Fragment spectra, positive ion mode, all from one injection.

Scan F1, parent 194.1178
77.050 (1) | 77.059 (1) | 107.049 (3) [C7H7O+ loss of C4H9NO] | 121.089 (1) |
135.044 (46) [C8H7O2+ loss of C3H9N] | 148.021 (1) | 170.973 (1) | 176.070 (1) |
176.107 (1) | 194.118 (100) [C11H16NO2+ (precursor)]
Ion formula C11H16NO2+; adduct and structure open. Retention time: 1.1 min.

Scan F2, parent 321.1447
178.050 (8) [C9H8NO3+ loss of C7H13NO2] | 215.120 (5) [C13H15N2O+ loss of C3H6O4] | 229.098 (6) [C13H13N2O2+ loss of C3H8O3] | 243.114 (17) [C14H15N2O2+ loss of C2H6O3] |
261.123 (14) [C14H17N2O3+ loss of C2H4O2] | 271.109 (20) [C15H15N2O3+ loss of CH6O2] | 289.118 (71) [C15H17N2O4+ loss of CH4O] | 303.098 (15) |
303.136 (34) [C16H19N2O4+ loss of H2O] | 321.146 (100) [C16H21N2O5+ (precursor)]
C16H21N2O5+; most likely C16H20N2O5 as [M+H]+. No structure assigned. Retention time: 2.6 min.

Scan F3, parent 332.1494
149.060 (3) [C9H9O2+ loss of C9H13NO3] | 191.070 (2) [C11H11O3+ loss of C7H11NO2] | 254.118 (6) [C16H16NO2+ loss of C2H6O3] | 264.102 (11) [C17H14NO2+ loss of CH8O3] |
269.102 (2) | 279.123 (2) [C15H19O5+ loss of C3H3N] | 282.113 (32) [C17H16NO3+ loss of CH6O2] | 297.097 (4) |
314.139 (47) [C18H20NO4+ loss of H2O] | 332.150 (100) [C18H22NO5+ (precursor)]
C18H22NO5+; most likely C18H21NO5 as [M+H]+. No structure assigned. Retention time: 2.5 min.
Ranked candidates for C18H21NO5 [M+H]+: 0.12 Pretazettine, COC1C=CC23c4cc5c(cc4C(O)OC2CN(C)C3C1)OCO5 | 0.04 Tazettine, COC1C=CC23c4cc5c(cc4COC2(O)CN(C)C3C1)OCO5 | 0.04 COC1=CC23CCCN2CC(O)c2cc4c(cc2C3C1O)OCO4 | 0.80 something else

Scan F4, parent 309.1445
152.071 (1) | 175.087 (2) | 176.095 (1) | 217.099 (5) [C12H13N2O2+ loss of C3H8O3] |
245.092 (1) | 249.124 (67) [C13H17N2O3+ loss of C2H4O2] | 277.119 (13) [C14H17N2O4+ loss of CH4O] | 291.096 (1) |
291.133 (4) | 309.145 (100) [C15H21N2O5+ (precursor)]
C15H21N2O5+; most likely C15H20N2O5 as [M+H]+. No structure assigned. Retention time: 2.7 min.

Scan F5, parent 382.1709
84.045 (24) [C4H6NO+] | 96.045 (19) [C5H6NO+] | 97.029 (7) [C5H5O2+] | 98.061 (17) [C5H8NO+] |
126.055 (93) [C6H8NO2+] | 138.055 (100) [C7H8NO2+] | 144.066 (87) [C6H10NO3+] | 168.066 (28) [C8H10NO3+] |
186.076 (81) [C8H12NO4+ loss of C7H16O6] | 204.087 (77) [C8H14NO5+ loss of C7H14O5]
C15H28NO10+; most likely C15H27NO10 as [M+H]+. No structure assigned. Likely class: Organooxygen compounds. Retention time: 1.0 min.

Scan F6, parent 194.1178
87.917 (1) | 107.049 (5) [C7H7O+ loss of C4H9NO] | 135.044 (59) [C8H7O2+ loss of C3H9N] | 148.076 (1) |
152.071 (7) [C8H10NO2+ loss of C3H6] | 176.070 (6) | 176.107 (1) | 194.118 (100) [C11H16NO2+ (precursor)]
Ion formula C11H16NO2+; adduct and structure open. Retention time: 2.5 min.
Ranked candidates for C11H16NO2 [M]+: 0.30 (4-carboxyphenyl)methyl-trimethylazanium, C[N+](C)(C)Cc1ccc(C(=O)O)cc1 | 0.70 something else

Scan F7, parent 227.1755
79.055 (2) [C6H7+ loss of C6H16N2O2] | 96.081 (21) [C6H10N+ loss of C6H13NO2] | 97.065 (1) | 113.108 (4) [C6H13N2+ loss of C6H10O2] |
114.092 (14) [C6H12NO+ loss of C6H11NO] | 115.076 (1) [C6H11O2+ loss of C6H12N2] | 209.165 (22) [C12H21N2O+ loss of H2O] | 227.176 (100) [C12H23N2O2+ (precursor)]
Ion formula C12H23N2O2+; adduct and structure open. Retention time: 2.3 min.

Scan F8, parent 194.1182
82.081 (1) | 104.113 (1) | 107.050 (7) [C7H7O+ loss of C4H9NO] | 124.051 (2) |
135.044 (64) [C8H7O2+ loss of C3H9N] | 141.970 (1) | 176.108 (1) | 194.118 (100) [C11H16NO2+ (precursor)]
Ion formula C11H16NO2+; adduct and structure open. Retention time: 2.1 min.

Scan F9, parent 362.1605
252.102 (4) [C16H14NO2+ loss of C3H10O4] | 254.081 (6) | 272.092 (27) [C15H14NO4+ loss of C4H10O2] | 280.097 (13) [C17H14NO3+ loss of C2H10O3] |
309.097 (3) | 312.124 (12) [C18H18NO4+ loss of CH6O2] | 327.108 (3) | 330.134 (100) [C18H20NO5+ loss of CH4O] |
344.151 (14) [C19H22NO5+ loss of H2O] | 362.161 (61) [C19H24NO6+ (precursor)]
C19H24NO6+; most likely C19H23NO6 as [M+H]+. No structure assigned. Retention time: 2.6 min.

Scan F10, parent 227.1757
79.055 (3) [C6H7+ loss of C6H16N2O2] | 96.081 (21) [C6H10N+ loss of C6H13NO2] | 113.108 (3) [C6H13N2+ loss of C6H10O2] | 114.092 (33) [C6H12NO+ loss of C6H11NO] |
121.065 (1) [C8H9O+ loss of C4H14N2O] | 185.928 (1) | 203.939 (2) | 208.944 (2) |
209.165 (21) [C12H21N2O+ loss of H2O] | 227.176 (100) [C12H23N2O2+ (precursor)]
Ion formula C12H23N2O2+; adduct and structure open. Retention time: 2.4 min.

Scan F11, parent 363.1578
116.072 (5) [C5H10NO2+] | 271.108 (5) [C15H15N2O3+ loss of C3H8O3] | 303.135 (36) [C16H19N2O4+ loss of C2H4O2] | 313.120 (5) [C17H17N2O4+ loss of CH6O2] |
317.149 (7) [C17H21N2O4+ loss of CH2O2] | 328.112 (5) | 331.129 (100) [C17H19N2O5+ loss of CH4O] | 345.106 (14) |
345.146 (16) [C18H21N2O5+ loss of H2O] | 363.157 (84) [C18H23N2O6+ (precursor)]
C18H23N2O6+; most likely C18H22N2O6 as [M+H]+. No structure assigned. Retention time: 2.7 min.

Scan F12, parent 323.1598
207.113 (7) [C11H15N2O2+ loss of C5H8O3] | 221.129 (3) [C12H17N2O2+ loss of C4H6O3] | 237.124 (10) [C12H17N2O3+ loss of C4H6O2] | 248.116 (4) [C13H16N2O3+•] |
249.124 (5) [C13H17N2O3+ loss of C3H6O2] | 263.139 (2) [C14H19N2O3+ loss of C2H4O2] | 273.124 (3) [C15H17N2O3+ loss of CH6O2] | 291.134 (18) [C15H19N2O4+ loss of CH4O] |
305.149 (7) [C16H21N2O4+ loss of H2O] | 323.160 (100) [C16H23N2O5+ (precursor)]
Ion formula probably C16H23N2O5+. Retention time: 2.4 min.

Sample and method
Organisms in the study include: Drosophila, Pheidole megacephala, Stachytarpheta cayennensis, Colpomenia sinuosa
MS platform: Q Exactive
Method: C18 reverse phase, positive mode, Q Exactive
Extract: methanol (100%)
Latitude and longitude as deposited: 21.63 N, 158.05 W
Material: seawater dissolved organic matter
Dataset: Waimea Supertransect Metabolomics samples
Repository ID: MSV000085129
